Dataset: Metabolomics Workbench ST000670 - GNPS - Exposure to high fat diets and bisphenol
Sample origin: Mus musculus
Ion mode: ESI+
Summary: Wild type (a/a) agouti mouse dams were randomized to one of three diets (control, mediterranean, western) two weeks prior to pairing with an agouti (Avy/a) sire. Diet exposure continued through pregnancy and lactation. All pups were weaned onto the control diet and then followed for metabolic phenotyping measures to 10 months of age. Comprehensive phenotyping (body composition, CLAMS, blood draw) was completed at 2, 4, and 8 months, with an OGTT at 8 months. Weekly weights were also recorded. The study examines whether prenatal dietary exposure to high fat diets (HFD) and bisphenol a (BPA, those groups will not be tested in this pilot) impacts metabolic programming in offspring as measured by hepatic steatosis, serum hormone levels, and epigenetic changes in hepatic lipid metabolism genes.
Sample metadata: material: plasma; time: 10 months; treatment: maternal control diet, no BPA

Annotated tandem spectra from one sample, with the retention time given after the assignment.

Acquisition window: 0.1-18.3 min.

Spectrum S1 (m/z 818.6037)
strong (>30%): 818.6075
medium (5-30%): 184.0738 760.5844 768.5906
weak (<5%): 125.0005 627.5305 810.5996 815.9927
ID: ether phosphatidylcholine; PC O-40:7; C48H84NO7P; [M+H]+. Only the total of carbons and double bonds is known. Elutes at 6.69 min.

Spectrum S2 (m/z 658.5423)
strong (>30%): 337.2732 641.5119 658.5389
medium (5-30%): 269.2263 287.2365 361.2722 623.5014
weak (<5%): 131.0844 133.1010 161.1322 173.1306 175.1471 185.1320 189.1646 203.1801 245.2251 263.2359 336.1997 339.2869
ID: Head-group and chain ions give diacylglycerol: DG 18:2_20:4, C41H68O5, [M+NH4]+. Elutes at 7.27 min.

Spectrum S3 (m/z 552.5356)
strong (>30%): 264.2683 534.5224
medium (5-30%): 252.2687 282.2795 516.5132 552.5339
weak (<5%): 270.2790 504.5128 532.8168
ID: Main product ions: 534.5224 C35H68NO2+, 516.5132 C35H66NO+, 504.5128 C34H66NO+, 282.2795 C18H36NO+, 264.2683 C18H34N+, 252.2687 C17H34N+. Head-group and chain ions give ceramide: Cer 18:1;O2/17:0, C35H69NO3, [M+H]+. Elutes at 7.16 min.

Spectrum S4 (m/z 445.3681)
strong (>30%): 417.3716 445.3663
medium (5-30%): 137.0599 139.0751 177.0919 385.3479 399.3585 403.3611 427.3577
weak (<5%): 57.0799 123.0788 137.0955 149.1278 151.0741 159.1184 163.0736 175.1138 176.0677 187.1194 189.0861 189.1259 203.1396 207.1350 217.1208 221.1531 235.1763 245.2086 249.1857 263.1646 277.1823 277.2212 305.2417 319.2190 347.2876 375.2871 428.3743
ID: Ion formula C29H49O3+; adduct and structure open. Elutes at 6.50 min.
Chance of each structure for C29H48O3 [M+H]+: CC(=O)Oc1cc(C)c2c(c1)CCC(C)(CCCC(C)CCCC(C)CCCC(C)C)O2 (0.10); CC(=CCC1=C(C)C(=O)C2(C)OC2(C)C1=O)CCCC(C)CCCC(C)CCCC(C)C (0.04); not listed (0.86)

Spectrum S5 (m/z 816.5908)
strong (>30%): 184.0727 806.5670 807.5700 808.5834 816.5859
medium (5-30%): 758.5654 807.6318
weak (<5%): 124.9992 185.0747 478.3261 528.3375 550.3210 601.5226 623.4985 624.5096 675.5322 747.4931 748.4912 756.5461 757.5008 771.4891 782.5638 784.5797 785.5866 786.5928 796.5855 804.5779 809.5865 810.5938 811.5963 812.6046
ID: Level 3: PC O-40:8 | C48H82NO7P | [M+H]+. Sum composition; the individual chains are not resolved. Elutes at 6.62 min.

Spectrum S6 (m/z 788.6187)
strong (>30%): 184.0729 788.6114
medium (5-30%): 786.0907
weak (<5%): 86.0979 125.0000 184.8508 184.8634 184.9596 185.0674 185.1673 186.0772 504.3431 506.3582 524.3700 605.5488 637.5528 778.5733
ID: Level 3: PC 36:1 | C44H86NO8P | [M+H]+. Elutes at 7.37 min.

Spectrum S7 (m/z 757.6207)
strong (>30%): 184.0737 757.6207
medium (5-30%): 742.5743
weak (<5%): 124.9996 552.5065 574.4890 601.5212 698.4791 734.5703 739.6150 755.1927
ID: Lipid: SM 38:2;O2 (C43H85N2O6P, [M+H]+). Sum composition; the individual chains are not resolved. Elutes at 6.68 min.

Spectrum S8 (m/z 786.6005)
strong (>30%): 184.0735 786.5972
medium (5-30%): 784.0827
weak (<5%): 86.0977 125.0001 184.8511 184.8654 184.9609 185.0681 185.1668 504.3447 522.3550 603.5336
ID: phosphatidylcholine; PC 36:2; C44H84NO8P; [M+H]+. Only the total of carbons and double bonds is known. Elutes at 6.85 min.

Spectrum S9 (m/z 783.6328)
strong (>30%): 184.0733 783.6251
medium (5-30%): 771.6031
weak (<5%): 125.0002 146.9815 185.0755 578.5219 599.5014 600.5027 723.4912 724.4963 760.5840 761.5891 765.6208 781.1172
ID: Level 3: SM 40:3;O2 | C45H87N2O6P | [M+H]+. Sum composition; the individual chains are not resolved. Elutes at 6.83 min.

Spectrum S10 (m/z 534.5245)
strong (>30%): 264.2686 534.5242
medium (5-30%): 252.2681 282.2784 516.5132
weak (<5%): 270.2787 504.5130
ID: Ion formula C35H68NO2+; adduct and structure open. Class: Sphingolipids. Elutes at 7.15 min.

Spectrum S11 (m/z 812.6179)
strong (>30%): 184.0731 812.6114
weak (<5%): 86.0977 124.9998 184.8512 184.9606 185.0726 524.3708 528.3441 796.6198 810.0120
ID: PC 38:3, C46H86NO8P, [M+H]+; phosphatidylcholine by its class-specific fragments. Elutes at 7.21 min.

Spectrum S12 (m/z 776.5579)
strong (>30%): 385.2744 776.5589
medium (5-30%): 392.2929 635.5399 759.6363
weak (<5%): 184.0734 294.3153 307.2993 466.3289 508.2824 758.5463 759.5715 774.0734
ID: Ion formula C45H79NO7P+; adduct and structure open. Class: Glycerophospholipids. Elutes at 7.23 min.

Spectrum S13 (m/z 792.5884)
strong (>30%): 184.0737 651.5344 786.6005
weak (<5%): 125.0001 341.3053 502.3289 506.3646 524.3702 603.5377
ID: [M+H]+ of PC O-38:6, C46H82NO7P (rule-based lipid annotation). Elutes at 6.90 min.
